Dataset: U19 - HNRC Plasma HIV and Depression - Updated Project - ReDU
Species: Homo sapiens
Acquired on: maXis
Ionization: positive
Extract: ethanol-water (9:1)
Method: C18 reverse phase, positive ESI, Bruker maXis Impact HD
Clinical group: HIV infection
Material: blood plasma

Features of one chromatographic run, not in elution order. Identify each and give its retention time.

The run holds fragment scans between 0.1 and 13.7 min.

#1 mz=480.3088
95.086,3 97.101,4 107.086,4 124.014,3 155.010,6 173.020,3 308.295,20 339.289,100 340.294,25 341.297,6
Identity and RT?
[M+H]+ of LPE 18:1, C23H46NO7P (rule-based lipid annotation). Retention 7.1 min.
Annotated peaks: 97.101 = C7H13+; 155.010 = C3H8O5P+; 308.295 = C20H38NO+; 339.289 = C21H39O3+

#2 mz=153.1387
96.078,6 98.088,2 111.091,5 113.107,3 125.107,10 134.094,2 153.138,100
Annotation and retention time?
Composition C9H17N2+; not identified further. (p = 1.00). Retention 13.1 min.
Annotated peaks: 111.091 = C6H11N2+; 113.107 = C6H13N2+; 125.107 = C7H13N2+; 153.138 = precursor

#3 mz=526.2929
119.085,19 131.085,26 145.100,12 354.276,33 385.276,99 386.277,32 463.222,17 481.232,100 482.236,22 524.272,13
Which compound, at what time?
Fragments are those of a lysophosphatidylethanolamine. Mass fits LPE 22:6, C27H44NO7P, as [M+H]+. Retention 6.8 min.
Annotated peaks: 119.085 = C9H11+; 131.085 = C10H11+

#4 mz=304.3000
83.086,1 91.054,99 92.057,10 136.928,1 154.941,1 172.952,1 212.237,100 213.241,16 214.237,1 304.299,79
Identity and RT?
Benzododecinium, CCCCCCCCCCCC[N+](C)(C)Cc1ccccc1 or a close isomer (C21H38N, [M]+). (p = 0.96). Retention 6.9 min.
Possible structures for C21H38N [M]+ (probability): Benzododecinium, CCCCCCCCCCCC[N+](C)(C)Cc1ccccc1: 0.96; not listed: 0.04
Annotated peaks: 91.054 = C7H7+; 212.237 = C14H30N+; 304.299 = precursor

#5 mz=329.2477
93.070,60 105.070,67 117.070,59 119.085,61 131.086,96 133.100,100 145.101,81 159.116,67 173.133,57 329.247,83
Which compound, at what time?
Composition C22H33O2+; not identified further. (p = 1.00). Retention 8.4 min.
Annotated peaks: 93.070 = C7H9+; 105.070 = C8H9+; 117.070 = C9H9+; 119.085 = C9H11+; 131.086 = C10H11+; 133.100 = C10H13+; 145.101 = C11H13+; 159.116 = C12H15+; 173.133 = C13H17+; 329.247 = precursor

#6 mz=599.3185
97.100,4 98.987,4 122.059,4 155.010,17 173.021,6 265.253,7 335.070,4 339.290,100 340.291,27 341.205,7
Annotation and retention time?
Likely formula C27H51O12P ([M+H]+, ion C27H52O12P+). (p = 0.97). Retention 7.1 min.
Annotated peaks: 155.010 = C3H8O5P+; 173.021 = C3H10O6P+; 265.253 = C18H33O+; 339.290 = C21H39O3+

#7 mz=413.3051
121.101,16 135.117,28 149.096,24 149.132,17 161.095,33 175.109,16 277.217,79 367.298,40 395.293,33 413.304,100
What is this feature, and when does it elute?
Likely formula C27H40O3 ([M+H]+, ion C27H41O3+). (p = 0.92). Retention 8.0 min.
Possible structures for C27H40O3 [M+H]+ (probability): CC(CCCC(C)C1CCC2C3C=CC4=CC(=O)CCC4(C)C3CCC12C)C(=O)O (in silico): 0.15; COC(=O)CCCCC(C)C1CCC2C3C=CC4=CC(=O)CCC4(C)C3CCC12C: 0.04; not listed: 0.81
Annotated peaks: 121.101 = C9H13+; 135.117 = C10H15+; 149.096 = C10H13O+; 149.132 = C11H17+; 161.095 = C11H13O+; 277.217 = C18H29O2+; 413.304 = precursor

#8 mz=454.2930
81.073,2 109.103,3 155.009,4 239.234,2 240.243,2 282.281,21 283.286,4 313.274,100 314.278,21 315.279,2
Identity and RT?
Level 3: LPE 16:0 | C21H44NO7P | [M+H]+. Retention 7.0 min.
Annotated peaks: 313.274 = C19H37O3+

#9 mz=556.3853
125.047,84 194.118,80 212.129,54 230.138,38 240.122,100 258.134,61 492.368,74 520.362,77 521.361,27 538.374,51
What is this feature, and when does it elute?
Likely formula C30H53NO8 ([M+H]+, ion C30H54NO8+). (p = 0.94). Retention 7.2 min.
Annotated peaks: 125.047 = C6H7NO2+•; 194.118 = C11H16NO2+; 230.138 = C11H20NO4+; 240.122 = C12H18NO4+; 258.134 = C12H20NO5+; 492.368 = C29H50NO5+; 520.362 = C30H50NO6+; 538.374 = C30H52NO7+

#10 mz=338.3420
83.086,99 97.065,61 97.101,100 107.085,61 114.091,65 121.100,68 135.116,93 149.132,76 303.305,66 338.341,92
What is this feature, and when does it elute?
Composition C22H44NO+; not identified further. (p = 1.00). Retention 9.7 min.
Annotated peaks: 83.086 = C6H11+; 97.065 = C6H9O+; 97.101 = C7H13+; 107.085 = C8H11+; 114.091 = C6H12NO+; 121.100 = C9H13+; 135.116 = C10H15+; 149.132 = C11H17+; 303.305 = C22H39+; 338.341 = precursor

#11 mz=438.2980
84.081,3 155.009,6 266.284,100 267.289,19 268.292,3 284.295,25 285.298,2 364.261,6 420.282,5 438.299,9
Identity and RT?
[M+H]+ of LPE O-16:1, C21H44NO6P; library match, given at the level the spectrum supports. Retention 7.1 min.
Annotated peaks: 84.081 = C5H10N+; 266.284 = C18H36N+; 284.295 = C18H38NO+; 364.261 = C18H39NO4P+; 438.299 = precursor

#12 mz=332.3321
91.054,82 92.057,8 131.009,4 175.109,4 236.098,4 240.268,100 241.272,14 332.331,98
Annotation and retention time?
Benzyl-dimethyl-tetradecylammonium, CCCCCCCCCCCCCC[N+](C)(C)Cc1ccccc1 or a close isomer (C23H42N, [M]+). Likely class: Benzene and substituted derivatives. (p = 0.97). Retention 7.5 min.
Possible structures for C23H42N [M]+ (probability): Benzyl-dimethyl-tetradecylammonium, CCCCCCCCCCCCCC[N+](C)(C)Cc1ccccc1: 0.97; not listed: 0.03
Annotated peaks: 91.054 = C7H7+; 240.268 = C16H34N+; 332.331 = precursor

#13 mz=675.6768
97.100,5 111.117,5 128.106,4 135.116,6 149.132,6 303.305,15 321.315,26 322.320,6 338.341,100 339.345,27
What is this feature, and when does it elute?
Composition C44H87N2O2+; not identified further. Likely class: Fatty Acyls. (p = 0.99). Retention 9.7 min.
Annotated peaks: 97.100 = C7H13+; 111.117 = C8H15+; 128.106 = C7H14NO+; 135.116 = C10H15+; 149.132 = C11H17+; 303.305 = C22H39+; 321.315 = C22H41O+; 338.341 = C22H44NO+

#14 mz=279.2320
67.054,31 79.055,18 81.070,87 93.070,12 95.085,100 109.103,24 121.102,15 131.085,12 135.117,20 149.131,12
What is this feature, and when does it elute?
Composition C18H31O2+; not identified further. (p = 1.00). Retention 7.1 min.
Annotated peaks: 67.054 = C5H7+; 79.055 = C6H7+; 81.070 = C6H9+; 93.070 = C7H9+; 95.085 = C7H11+; 121.102 = C9H13+; 131.085 = C10H11+; 135.117 = C10H15+

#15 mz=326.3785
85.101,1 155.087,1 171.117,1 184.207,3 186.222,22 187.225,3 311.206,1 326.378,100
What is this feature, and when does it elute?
Didecyl-dimethylammonium, CCCCCCCCCC[N+](C)(C)CCCCCCCCCC or a close isomer (C22H48N, [M]+). (p = 0.96). Retention 7.8 min.
Possible structures for C22H48N [M]+ (probability): Didecyl-dimethylammonium, CCCCCCCCCC[N+](C)(C)CCCCCCCCCC: 0.96; not listed: 0.04
Annotated peaks: 186.222 = C12H28N+; 326.378 = precursor

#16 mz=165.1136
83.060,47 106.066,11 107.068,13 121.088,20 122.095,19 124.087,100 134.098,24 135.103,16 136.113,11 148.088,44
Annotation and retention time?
Composition C8H13N4+; not identified further. (p = 1.00). Retention 13.1 min.
Annotated peaks: 83.060 = C4H7N2+; 106.066 = C7H8N+; 124.087 = C6H10N3+; 148.088 = C8H10N3+
